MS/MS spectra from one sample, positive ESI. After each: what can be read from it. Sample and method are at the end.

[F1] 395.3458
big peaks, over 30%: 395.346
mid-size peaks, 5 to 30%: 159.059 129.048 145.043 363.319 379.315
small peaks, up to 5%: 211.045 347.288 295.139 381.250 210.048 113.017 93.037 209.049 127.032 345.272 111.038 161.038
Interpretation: No annotation. It comes off at 1060 s.

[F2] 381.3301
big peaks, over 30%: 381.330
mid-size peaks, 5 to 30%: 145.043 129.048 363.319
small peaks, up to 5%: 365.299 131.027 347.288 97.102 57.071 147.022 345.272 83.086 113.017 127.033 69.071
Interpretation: No confident match or formula. It comes off at 1126 s.

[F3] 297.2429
big peaks, over 30%: 101.060 [C5H9O2+ loss of C13H24O] 111.045 [C6H7O2+ loss of C12H26O] 129.055 [C6H9O3+ loss of C12H24]
mid-size peaks, 5 to 30%: 83.050 [C5H7O+] 57.071 [C4H9+] 55.055 [C4H7+] 71.086 [C5H11+] 147.065 85.102 [C6H13+]
small peaks, up to 5%: 59.050
Interpretation: Ion formula C18H33O3+; adduct and structure open. Class: Fatty Acyls. Confidence 0.98. It comes off at 1166 s.

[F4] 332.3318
big peaks, over 30%: 332.332 [C23H42N+ (precursor)] 91.055 [C7H7+]
mid-size peaks, 5 to 30%: 240.269 [C16H34N+ loss of C7H8] 58.066 [C3H8N+]
small peaks, up to 5%: 203.128 298.995
Interpretation: Ion formula C23H42N+; adduct and structure open. Class: Benzene and substituted derivatives. Confidence 1.00. It comes off at 1243 s.

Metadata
MS platform: Q Exactive
Run type: blank
Title: Tiny Earth JGI strains Batch 1
Keywords: Tiny Earth, JGI, Antibiotic Discovery
